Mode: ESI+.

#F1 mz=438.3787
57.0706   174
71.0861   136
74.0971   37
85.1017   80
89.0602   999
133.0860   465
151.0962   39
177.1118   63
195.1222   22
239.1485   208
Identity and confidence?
Likely formula C23H48O6 ([M+NH4]+, ion C23H52NO6+). Retention 10.7 min.
Possible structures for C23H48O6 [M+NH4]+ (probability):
- 30% 2-[2-[2-[2-(2-tridecoxyethoxy)ethoxy]ethoxy]ethoxy]ethanol, CCCCCCCCCCCCCOCCOCCOCCOCCOCCO
- 70% something else
Assigned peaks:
- 239.1485 = C10H23O6+
- 85.1017 = C6H13+
- 71.0861 = C5H11+
- 57.0706 = C4H9+

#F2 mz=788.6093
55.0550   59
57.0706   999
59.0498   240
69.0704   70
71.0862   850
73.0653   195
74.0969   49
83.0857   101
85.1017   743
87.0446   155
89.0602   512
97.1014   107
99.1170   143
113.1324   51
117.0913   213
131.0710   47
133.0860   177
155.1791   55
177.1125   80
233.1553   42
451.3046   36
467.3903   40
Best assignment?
Likely formula C40H82O13 ([M+NH4]+, ion C40H86NO13+). Retention 10.7 min.
Possible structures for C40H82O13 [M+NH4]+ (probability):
- 17% CCCCCCCCCCCCOCC(C)OCC(C)OCC(C)OCC(C)OCCOCCOCCOCCOCCOCCOCCOCCO (in silico)
- 3% CCCCCCCCCCCCCCCCOCCOCCOCCOCCOCCOCCOCCOCCOCCOCCOCCOCCO
- 80% something else
Assigned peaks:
- 177.1125 = C8H17O4+
- 155.1791 = C11H23+
- 133.0860 = C6H13O3+
- 131.0710 = C6H11O3+
- 117.0913 = C6H13O2+
- 113.1324 = C8H17+
- 99.1170 = C7H15+
- 97.1014 = C7H13+
- 89.0602 = C4H9O2+
- 87.0446 = C4H7O2+
- 85.1017 = C6H13+
- 83.0857 = C6H11+
- 73.0653 = C4H9O+
- 71.0862 = C5H11+
- 69.0704 = C5H9+
- 59.0498 = C3H7O+
- 57.0706 = C4H9+
- 55.0550 = C4H7+

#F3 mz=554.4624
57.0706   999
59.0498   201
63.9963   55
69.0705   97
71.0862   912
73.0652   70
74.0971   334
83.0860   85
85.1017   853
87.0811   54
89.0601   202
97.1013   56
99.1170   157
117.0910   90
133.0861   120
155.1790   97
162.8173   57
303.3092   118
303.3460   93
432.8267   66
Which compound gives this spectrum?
The ion is C29H64NO8+. Retention 10.8 min.
Assigned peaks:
- 155.1790 = C11H23+
- 117.0910 = C6H13O2+
- 99.1170 = C7H15+
- 97.1013 = C7H13+
- 87.0811 = C5H11O+
- 85.1017 = C6H13+
- 83.0860 = C6H11+
- 73.0652 = C4H9O+
- 71.0862 = C5H11+
- 69.0705 = C5H9+
- 59.0498 = C3H7O+
- 57.0706 = C4H9+

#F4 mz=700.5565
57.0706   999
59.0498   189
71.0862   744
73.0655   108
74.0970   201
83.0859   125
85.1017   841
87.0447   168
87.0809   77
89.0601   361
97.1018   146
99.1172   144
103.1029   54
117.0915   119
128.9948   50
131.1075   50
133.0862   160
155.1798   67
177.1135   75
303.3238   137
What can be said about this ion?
The ion is C36H78NO11+. Retention 10.8 min.
Assigned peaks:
- 155.1798 = C11H23+
- 133.0862 = C6H13O3+
- 131.1075 = C7H15O2+
- 117.0915 = C6H13O2+
- 99.1172 = C7H15+
- 97.1018 = C7H13+
- 89.0601 = C4H9O2+
- 87.0809 = C5H11O+
- 87.0447 = C4H7O2+
- 85.1017 = C6H13+
- 83.0859 = C6H11+
- 73.0655 = C4H9O+
- 71.0862 = C5H11+
- 59.0498 = C3H7O+
- 57.0706 = C4H9+

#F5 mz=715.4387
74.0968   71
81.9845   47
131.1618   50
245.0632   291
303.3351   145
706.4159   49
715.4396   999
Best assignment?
Unknown. Retention 10.8 min.

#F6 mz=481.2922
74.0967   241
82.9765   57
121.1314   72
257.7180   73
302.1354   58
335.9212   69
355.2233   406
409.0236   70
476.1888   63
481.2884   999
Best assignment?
No confident match or formula. Retention 10.8 min.

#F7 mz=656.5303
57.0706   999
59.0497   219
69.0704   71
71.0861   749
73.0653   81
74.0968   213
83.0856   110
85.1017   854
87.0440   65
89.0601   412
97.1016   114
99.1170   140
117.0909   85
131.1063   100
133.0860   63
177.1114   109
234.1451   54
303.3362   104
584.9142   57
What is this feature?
The ion is C34H74NO10+. Retention 10.8 min.
Assigned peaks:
- 131.1063 = C7H15O2+
- 117.0909 = C6H13O2+
- 99.1170 = C7H15+
- 97.1016 = C7H13+
- 87.0440 = C4H7O2+
- 85.1017 = C6H13+
- 83.0856 = C6H11+
- 73.0653 = C4H9O+
- 71.0861 = C5H11+
- 69.0704 = C5H9+
- 59.0497 = C3H7O+
- 57.0706 = C4H9+

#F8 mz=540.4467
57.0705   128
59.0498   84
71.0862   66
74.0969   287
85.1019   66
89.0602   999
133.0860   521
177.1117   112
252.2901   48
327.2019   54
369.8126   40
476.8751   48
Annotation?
The ion is C28H62NO8+. Retention 10.9 min.
Assigned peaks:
- 327.2019 = C14H31O8+
- 85.1019 = C6H13+
- 71.0862 = C5H11+
- 59.0498 = C3H7O+
- 57.0705 = C4H9+

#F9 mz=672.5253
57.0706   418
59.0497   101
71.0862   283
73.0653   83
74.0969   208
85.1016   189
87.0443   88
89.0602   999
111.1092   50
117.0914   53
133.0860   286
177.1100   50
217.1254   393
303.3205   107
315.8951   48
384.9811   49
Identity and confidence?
The ion is C34H74NO11+. Retention 10.9 min.
Assigned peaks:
- 133.0860 = C6H13O3+
- 117.0914 = C6H13O2+
- 89.0602 = C4H9O2+
- 87.0443 = C4H7O2+
- 85.1016 = C6H13+
- 73.0653 = C4H9O+
- 71.0862 = C5H11+
- 59.0497 = C3H7O+
- 57.0706 = C4H9+

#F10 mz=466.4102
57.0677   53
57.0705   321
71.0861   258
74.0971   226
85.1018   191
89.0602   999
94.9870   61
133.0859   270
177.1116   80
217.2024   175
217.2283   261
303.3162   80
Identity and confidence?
The ion is C25H56NO6+. Class: Organooxygen compounds. Retention 11.2 min.
Assigned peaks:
- 85.1018 = C6H13+
- 71.0861 = C5H11+
- 57.0705 = C4H9+

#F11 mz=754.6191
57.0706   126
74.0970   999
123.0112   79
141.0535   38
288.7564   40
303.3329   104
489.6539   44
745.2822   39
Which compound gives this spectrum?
No annotation. Retention 12.4 min.

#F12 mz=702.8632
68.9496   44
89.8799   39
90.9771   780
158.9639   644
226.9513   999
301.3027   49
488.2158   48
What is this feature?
Not annotated. Retention 12.7 min.

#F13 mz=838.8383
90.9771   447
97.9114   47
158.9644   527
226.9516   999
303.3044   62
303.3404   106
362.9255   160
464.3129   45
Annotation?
No annotation. Retention 12.9 min.

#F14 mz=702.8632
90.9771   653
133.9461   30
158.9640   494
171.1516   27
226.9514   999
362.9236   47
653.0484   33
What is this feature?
No confident match or formula. Retention 12.9 min.

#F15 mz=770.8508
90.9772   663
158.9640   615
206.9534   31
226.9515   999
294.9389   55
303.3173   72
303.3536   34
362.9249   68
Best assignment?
Unassigned. Retention 13.0 min.

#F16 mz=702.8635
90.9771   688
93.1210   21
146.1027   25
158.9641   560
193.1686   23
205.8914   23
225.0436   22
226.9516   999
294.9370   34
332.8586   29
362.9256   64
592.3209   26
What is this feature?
Unknown. Retention 13.0 min.

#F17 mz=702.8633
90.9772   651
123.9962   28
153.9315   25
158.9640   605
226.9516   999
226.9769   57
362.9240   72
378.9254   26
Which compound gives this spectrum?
No annotation. Retention 13.1 min.

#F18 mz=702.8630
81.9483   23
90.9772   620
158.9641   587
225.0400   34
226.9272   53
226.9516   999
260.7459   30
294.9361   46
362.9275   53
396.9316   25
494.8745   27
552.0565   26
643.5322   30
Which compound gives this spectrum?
Unknown. Retention 13.2 min.

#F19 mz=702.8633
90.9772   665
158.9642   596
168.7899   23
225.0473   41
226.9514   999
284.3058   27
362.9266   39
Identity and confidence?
Unknown. Retention 13.3 min.

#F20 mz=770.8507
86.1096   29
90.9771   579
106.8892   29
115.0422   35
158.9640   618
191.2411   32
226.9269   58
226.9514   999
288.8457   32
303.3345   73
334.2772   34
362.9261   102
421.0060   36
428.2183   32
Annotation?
Not annotated. Retention 13.4 min.

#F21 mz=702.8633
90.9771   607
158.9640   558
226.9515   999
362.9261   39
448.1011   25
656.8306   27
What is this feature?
No annotation. Retention 13.5 min.

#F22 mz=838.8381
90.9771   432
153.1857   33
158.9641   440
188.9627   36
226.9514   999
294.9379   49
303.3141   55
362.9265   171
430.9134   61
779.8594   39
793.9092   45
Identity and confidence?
Not annotated. Retention 13.5 min.

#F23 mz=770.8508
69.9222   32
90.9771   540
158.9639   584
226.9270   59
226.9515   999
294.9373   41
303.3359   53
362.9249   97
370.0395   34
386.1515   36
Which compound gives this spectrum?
No annotation. Retention 13.6 min.

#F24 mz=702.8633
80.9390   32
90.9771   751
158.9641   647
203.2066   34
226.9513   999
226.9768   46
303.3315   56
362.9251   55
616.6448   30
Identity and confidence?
No confident match or formula. Retention 13.6 min.

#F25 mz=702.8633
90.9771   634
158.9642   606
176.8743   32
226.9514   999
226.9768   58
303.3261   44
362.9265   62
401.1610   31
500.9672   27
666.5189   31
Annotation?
No confident match or formula. Retention 13.7 min.

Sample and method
Source given for the study: environmental samples
Instrument: Q Exactive HF
Preparation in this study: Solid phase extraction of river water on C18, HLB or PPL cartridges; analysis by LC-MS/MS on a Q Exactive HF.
Sample metadata: material: river water dissolved organic matter; extract: C18 solid phase extraction
Project: Optimization of Solid Phase Extraction for non-targeted LC-MS/MS analysis of river dissolved organic matter
